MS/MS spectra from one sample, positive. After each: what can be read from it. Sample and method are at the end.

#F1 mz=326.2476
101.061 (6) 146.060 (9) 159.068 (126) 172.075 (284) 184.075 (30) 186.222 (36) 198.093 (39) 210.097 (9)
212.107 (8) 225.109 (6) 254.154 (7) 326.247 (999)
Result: Likely formula C22H31NO ([M+H]+, ion C22H32NO+). Retention time: 435 s.
Structure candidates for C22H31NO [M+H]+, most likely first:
  2-[(E)-tridec-4-enyl]-1H-quinolin-4-one, CCCCCCCCC=CCCCc1cc(=O)c2ccccc2[nH]1 30%
  something else 70%
Assigned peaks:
  326.247 = precursor
  184.075 = C12H10NO+
  172.075 = C11H10NO+
  159.068 = C10H9NO+•

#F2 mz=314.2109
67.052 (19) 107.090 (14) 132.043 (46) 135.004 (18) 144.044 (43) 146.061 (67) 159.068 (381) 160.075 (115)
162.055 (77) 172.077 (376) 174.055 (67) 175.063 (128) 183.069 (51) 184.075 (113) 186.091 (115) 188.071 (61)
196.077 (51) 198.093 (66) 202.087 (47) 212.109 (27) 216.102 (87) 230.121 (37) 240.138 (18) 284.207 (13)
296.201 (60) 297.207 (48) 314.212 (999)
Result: Likely formula C20H27NO2 ([M+H]+, ion C20H28NO2+). Retention time: 389 s.
Structure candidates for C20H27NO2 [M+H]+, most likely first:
  2-((Z)-undec-4'-enyl)-4-hydroxyquinoline N-oxide, CCCCCCC=CCCCc1cc(O)c2ccccc2[n+]1[O-] 30%
  something else 70%
Assigned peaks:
  314.212 = precursor
  297.207 = C20H27NO+•
  296.201 = C20H26NO+ loss of H2O
  240.138 = C16H18NO+ loss of C4H10O
  216.102 = C13H14NO2+ loss of C7H14
  186.091 = C12H12NO+
  184.075 = C12H10NO+
  175.063 = C10H9NO2+•
  174.055 = C10H8NO2+
  162.055 = C9H8NO2+
  160.075 = C10H10NO+
  159.068 = C10H9NO+•
  144.044 = C9H6NO+

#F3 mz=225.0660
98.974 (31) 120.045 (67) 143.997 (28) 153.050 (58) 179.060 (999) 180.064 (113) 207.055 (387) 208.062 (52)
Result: Neutral formula C13H8N2O2 ([M+H]+); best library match phenazine-1-carboxylic acid, SMILES O=C(O)c1cccc2nc3ccccc3nc12. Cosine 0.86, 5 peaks. Retention time: 254 s.
Assigned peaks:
  207.055 = C13H7N2O+ loss of H2O
  179.060 = C12H7N2+ loss of CH2O2

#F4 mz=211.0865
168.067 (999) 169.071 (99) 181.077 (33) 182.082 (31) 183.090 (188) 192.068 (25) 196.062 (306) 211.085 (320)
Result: Pyocyanin, C13H10N2O, [M+H]+, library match (level 2). SMILES Cn1c2cccc(=O)c-2nc2ccccc21. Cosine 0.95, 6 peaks. Retention time: 17 s.
Assigned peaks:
  211.085 = precursor
  196.062 = C12H8N2O+•
  183.090 = C12H11N2+ loss of CO
  181.077 = C12H9N2+ loss of CH2O

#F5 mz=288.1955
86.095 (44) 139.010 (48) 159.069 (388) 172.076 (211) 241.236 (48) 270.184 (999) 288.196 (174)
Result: Ion formula C18H26NO2+; adduct and structure open. Retention time: 303 s.
Assigned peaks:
  288.196 = precursor
  270.184 = C18H24NO+ loss of H2O
  172.076 = C11H10NO+
  86.095 = C5H12N+

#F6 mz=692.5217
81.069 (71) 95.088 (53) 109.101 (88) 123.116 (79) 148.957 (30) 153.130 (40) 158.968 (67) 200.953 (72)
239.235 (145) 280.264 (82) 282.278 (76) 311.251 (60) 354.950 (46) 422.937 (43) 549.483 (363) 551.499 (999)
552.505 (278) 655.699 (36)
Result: Fragments are those of a phosphatidylethanolamine. Mass fits PE 32:0, C37H74NO8P, as [M+H]+. Retention time: 513 s.
Assigned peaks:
  282.278 = C18H36NO+
  280.264 = C18H34NO+
  158.968 = CH4O7P+
  109.101 = C8H13+
  81.069 = C6H9+

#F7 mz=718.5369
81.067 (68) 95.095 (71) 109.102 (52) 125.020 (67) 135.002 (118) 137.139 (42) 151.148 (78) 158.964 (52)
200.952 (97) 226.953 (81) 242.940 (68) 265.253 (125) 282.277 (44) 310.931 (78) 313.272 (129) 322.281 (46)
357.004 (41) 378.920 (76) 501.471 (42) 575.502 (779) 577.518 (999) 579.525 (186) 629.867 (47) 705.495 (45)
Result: phosphatidylethanolamine; PE 34:1; C39H76NO8P; [M+H]+. Retention time: 465 s.
Assigned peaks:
  577.518 = C37H69O4+
  575.502 = C37H67O4+
  265.253 = C18H33O+
  151.148 = C11H19+
  109.102 = C8H13+

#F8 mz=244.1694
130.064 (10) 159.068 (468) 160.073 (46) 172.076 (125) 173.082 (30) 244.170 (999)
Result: HHQ, CCCCCCCc1cc(=O)c2ccccc2[nH]1; C16H21NO, [M+H]+. No standard was run. Retention time: 312 s.
Structure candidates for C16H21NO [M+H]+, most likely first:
  HHQ, CCCCCCCc1cc(=O)c2ccccc2[nH]1 100%
  something else 0%
Assigned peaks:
  244.170 = precursor
  172.076 = C11H10NO+ (*CCc1cc(=O)c2ccccc2[nH]1)
  159.068 = C10H9NO+•

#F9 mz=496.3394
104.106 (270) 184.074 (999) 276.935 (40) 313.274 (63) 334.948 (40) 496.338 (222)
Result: Lipid: LPC 16:0 (C24H50NO7P, [M+H]+). Branching and the place of the chain on the backbone are not determined. Retention time: 403 s.
Assigned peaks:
  496.338 = precursor
  313.274 = C19H37O3+
  184.074 = C5H15NO4P+
  104.106 = C5H14NO+

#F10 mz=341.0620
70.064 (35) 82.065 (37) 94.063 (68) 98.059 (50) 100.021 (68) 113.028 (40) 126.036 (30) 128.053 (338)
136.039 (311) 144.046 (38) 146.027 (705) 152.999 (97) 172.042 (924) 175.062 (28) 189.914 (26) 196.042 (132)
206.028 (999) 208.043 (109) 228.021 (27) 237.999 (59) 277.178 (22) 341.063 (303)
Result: Likely formula C14H16N2O4S2 ([M+H]+, ion C14H17N2O4S2+). Class: Carboxylic acids and derivatives. Retention time: 233 s.
Assigned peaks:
  341.063 = precursor
  237.999 = C10H8NO2S2+
  208.043 = C10H10NO2S+
  206.028 = C10H8NO2S+
  196.042 = C9H10NO2S+
  172.042 = C7H10NO2S+
  152.999 = C7H5O2S+
  146.027 = C5H8NO2S+
  136.039 = C7H6NO2+
  128.053 = C6H10NS+
  100.021 = C4H6NS+
  98.059 = C5H8NO+

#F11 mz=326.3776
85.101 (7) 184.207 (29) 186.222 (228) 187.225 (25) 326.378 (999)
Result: [M]+ of C22H48N: Didecyl-dimethylammonium, CCCCCCCCCC[N+](C)(C)CCCCCCCCCC, or an isomer much like it. Retention time: 427 s.
Structure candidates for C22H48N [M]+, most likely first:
  Didecyl-dimethylammonium, CCCCCCCCCC[N+](C)(C)CCCCCCCCCC 96%
  something else 4%
Assigned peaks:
  326.378 = precursor
  186.222 = C12H28N+

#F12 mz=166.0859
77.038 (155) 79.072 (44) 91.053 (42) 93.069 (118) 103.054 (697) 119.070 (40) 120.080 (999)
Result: Phenylalanine, NC(Cc1ccccc1)C(=O)O; C9H11NO2, [M+H]+. No standard was run. Class: Carboxylic acids and derivatives. Retention time: 36 s.
Structure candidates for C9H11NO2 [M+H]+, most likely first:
  Phenylalanine, NC(Cc1ccccc1)C(=O)O 93%
  something else 7%
Assigned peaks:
  120.080 = C8H10N+ phenylalanine immonium
  103.054 = C8H7+ loss of CH5NO2
  93.069 = C7H9+ (*Cc1ccccc1)
  91.053 = C7H7+ benzyl/tropylium
  77.038 = C6H5+ phenyl

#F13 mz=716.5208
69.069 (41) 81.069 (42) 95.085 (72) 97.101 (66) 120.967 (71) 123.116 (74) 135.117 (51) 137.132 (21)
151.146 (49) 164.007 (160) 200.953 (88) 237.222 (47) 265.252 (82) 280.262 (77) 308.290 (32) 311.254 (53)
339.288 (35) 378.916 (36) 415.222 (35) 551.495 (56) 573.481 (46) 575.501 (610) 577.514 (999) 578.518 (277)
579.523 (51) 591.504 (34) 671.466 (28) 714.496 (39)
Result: Level 3: PE 34:2 | C39H74NO8P | [M+H]+. Sum composition; the individual chains are not resolved. Retention time: 509 s.
Assigned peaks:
  575.501 = C37H67O4+
  265.252 = C18H33O+
  237.222 = C16H29O+
  135.117 = C10H15+
  123.116 = C9H15+
  97.101 = C7H13+
  95.085 = C7H11+
  69.069 = C5H9+

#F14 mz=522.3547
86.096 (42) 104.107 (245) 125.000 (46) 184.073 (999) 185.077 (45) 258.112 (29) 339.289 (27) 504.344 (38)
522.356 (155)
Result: LPC 18:1, C26H52NO7P, [M+H]+; lysophosphatidylcholine by its class-specific fragments. Retention time: 412 s.
Assigned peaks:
  522.356 = precursor
  184.073 = C5H15NO4P+
  125.000 = C2H6O4P+
  104.107 = C5H14NO+
  86.096 = C5H12N+

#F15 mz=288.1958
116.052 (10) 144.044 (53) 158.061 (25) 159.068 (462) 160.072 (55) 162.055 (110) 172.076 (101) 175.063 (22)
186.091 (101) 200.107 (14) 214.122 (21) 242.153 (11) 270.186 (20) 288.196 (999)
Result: Ion formula C18H26NO2+; adduct and structure open. Retention time: 368 s.
Assigned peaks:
  288.196 = precursor
  270.186 = C18H24NO+ loss of H2O
  214.122 = C14H16NO+ loss of C4H10O
  186.091 = C12H12NO+
  172.076 = C11H10NO+
  162.055 = C9H8NO2+
  159.068 = C10H9NO+•
  144.044 = C9H6NO+

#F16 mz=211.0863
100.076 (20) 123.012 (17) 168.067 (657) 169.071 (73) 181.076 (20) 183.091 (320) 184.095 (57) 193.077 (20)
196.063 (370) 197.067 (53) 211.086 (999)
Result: Pyocyanin, C13H10N2O, [M+H]+, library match (level 2). SMILES Cn1c2cccc(=O)c-2nc2ccccc21. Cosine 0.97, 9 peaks. Retention time: 44 s.
Assigned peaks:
  211.086 = precursor
  196.063 = C12H8N2O+•
  193.077 = C13H9N2+ loss of H2O
  183.091 = C12H11N2+ loss of CO
  181.076 = C12H9N2+ loss of CH2O
  168.067 = C11H8N2+•

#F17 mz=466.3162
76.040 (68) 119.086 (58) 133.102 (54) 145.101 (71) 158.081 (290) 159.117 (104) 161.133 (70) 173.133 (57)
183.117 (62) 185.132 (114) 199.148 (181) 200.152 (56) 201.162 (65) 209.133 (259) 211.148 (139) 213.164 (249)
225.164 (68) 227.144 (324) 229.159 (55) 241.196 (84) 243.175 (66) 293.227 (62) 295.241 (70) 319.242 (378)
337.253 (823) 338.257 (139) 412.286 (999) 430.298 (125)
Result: Level 3: C26H43NO6 | [M+H]+ | glycocholic acid or isomer | CC(CCC(=O)NCC(=O)O)C1CCC2C3C(O)CC4CC(O)CCC4(C)C3CC(O)C12C. Retention time: 287 s.
Assigned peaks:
  412.286 = C26H38NO3+ loss of 3 H2O
  337.253 = C24H33O+
  319.242 = C24H31+
  229.159 = C16H21O+
  225.164 = C17H21+
  211.148 = C16H19+
  209.133 = C16H17+
  199.148 = C15H19+
  185.132 = C14H17+
  183.117 = C14H15+
  161.133 = C12H17+
  159.117 = C12H15+
  158.081 = C7H12NO3+
  145.101 = C11H13+
  119.086 = C9H11+
  76.040 = C2H6NO2+

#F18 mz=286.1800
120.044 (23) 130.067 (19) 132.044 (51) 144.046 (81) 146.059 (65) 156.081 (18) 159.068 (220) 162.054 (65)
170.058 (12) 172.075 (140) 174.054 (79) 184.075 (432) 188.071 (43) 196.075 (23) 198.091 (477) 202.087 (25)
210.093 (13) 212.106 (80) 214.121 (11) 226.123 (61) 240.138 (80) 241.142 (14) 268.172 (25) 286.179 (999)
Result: Level 3: C18H23NO2 | [M+H]+ | CCCCCC=CCc1c(C)c(O)c2ccccc2[n+]1[O-] or isomer. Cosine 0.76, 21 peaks. Retention time: 355 s.
Assigned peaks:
  286.179 = precursor
  240.138 = C16H18NO+ loss of C2H6O
  226.123 = C15H16NO+ loss of C3H8O
  212.106 = C14H14NO+ loss of C4H10O
  202.087 = C12H12NO2+ loss of C6H12
  198.091 = C13H12NO+ loss of C5H12O
  188.071 = C11H10NO2+ loss of C7H14
  184.075 = C12H10NO+
  174.054 = C10H8NO2+
  172.075 = C11H10NO+
  162.054 = C9H8NO2+
  159.068 = C10H9NO+•
  156.081 = C11H10N+
  132.044 = C8H6NO+
  120.044 = C7H6NO+

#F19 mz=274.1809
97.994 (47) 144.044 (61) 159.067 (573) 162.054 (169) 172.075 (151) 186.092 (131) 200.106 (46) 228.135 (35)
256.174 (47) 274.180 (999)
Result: Likely formula C17H23NO2 ([M+H]+, ion C17H24NO2+). Class: Quinolines and derivatives. Retention time: 344 s.
Structure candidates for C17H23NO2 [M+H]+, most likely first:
  2-n-octyl-4-hydroxyquinoline N-oxide, CCCCCCCCc1cc(O)c2ccccc2[n+]1[O-] 48%
  2-heptyl-1-methoxy-4(1H)-quinolinone, CCCCCCCc1cc(=O)c2ccccc2n1OC 5%
  something else 47%
Assigned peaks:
  274.180 = precursor
  200.106 = C13H14NO+ loss of C4H10O
  186.092 = C12H12NO+ loss of C5H12O
  172.075 = C11H10NO+
  162.054 = C9H8NO2+
  159.067 = C10H9NO+•
  144.044 = C9H6NO+

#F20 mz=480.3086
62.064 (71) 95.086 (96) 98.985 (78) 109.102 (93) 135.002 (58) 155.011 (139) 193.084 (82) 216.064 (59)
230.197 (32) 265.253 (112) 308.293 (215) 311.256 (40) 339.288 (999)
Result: Level 3: LPE 18:1 | C23H46NO7P | [M+H]+. Retention time: 404 s.
Assigned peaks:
  339.288 = C21H39O3+
  311.256 = C19H35O3+
  308.293 = C20H38NO+
  265.253 = C18H33O+
  216.064 = C5H15NO6P+
  95.086 = C7H11+

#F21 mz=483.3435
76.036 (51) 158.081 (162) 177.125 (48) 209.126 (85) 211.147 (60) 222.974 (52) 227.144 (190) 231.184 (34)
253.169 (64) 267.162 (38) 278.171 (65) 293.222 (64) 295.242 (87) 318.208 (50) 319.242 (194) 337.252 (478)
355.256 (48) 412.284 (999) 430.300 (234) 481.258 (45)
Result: [M+NH4]+ of C26H43NO6. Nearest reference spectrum glycocholic acid, CC(CCC(=O)NCC(=O)O)C1CCC2C3C(O)CC4CC(O)CCC4(C)C3CC(O)C12C; the fit is partial, so an isomer is as likely. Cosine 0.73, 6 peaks. Retention time: 286 s.
Assigned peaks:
  412.284 = C26H38NO3+ loss of H9NO3
  337.252 = C24H33O+
  319.242 = C24H31+
  158.081 = C7H12NO3+

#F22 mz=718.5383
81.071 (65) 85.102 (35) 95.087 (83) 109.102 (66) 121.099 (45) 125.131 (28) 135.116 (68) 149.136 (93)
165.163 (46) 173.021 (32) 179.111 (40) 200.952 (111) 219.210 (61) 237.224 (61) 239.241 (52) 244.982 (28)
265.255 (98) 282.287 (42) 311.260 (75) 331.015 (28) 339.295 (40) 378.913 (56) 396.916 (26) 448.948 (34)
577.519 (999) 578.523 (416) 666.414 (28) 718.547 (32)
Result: Lipid: PE 34:1 (C39H76NO8P, [M+H]+). Retention time: 491 s.
Assigned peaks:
  577.519 = C37H69O4+
  219.210 = C16H27+
  165.163 = C12H21+
  135.116 = C10H15+

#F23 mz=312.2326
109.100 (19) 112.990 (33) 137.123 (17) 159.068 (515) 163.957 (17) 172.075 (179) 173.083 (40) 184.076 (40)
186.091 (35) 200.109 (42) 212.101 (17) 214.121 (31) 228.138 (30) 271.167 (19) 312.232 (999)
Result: Likely formula C21H29NO ([M+H]+, ion C21H30NO+). Retention time: 414 s.
Structure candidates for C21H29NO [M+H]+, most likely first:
  2-(3'-(2'-hexylcyclopropyl)propyl)-4-hydroxyquinoline, CCCCCCC1CC1CCCc1cc(=O)c2ccccc2[nH]1 8%
  CCCCCCCCCC=CCc1cc(=O)c2ccccc2[nH]1 (in silico) 7%
  something else 85%
Assigned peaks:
  312.232 = precursor
  228.138 = C15H18NO+ loss of C6H12
  186.091 = C12H12NO+
  184.076 = C12H10NO+
  172.075 = C11H10NO+
  159.068 = C10H9NO+•

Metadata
Species: Pseudomonas aeruginosa
MS platform: impact HD
Material: culture in artificial sputum medium
Medium: dialyzed mucin SCFM2 artificial sputum medium
Strain: SH2D (clinical isolate)
Time: 48 h
Data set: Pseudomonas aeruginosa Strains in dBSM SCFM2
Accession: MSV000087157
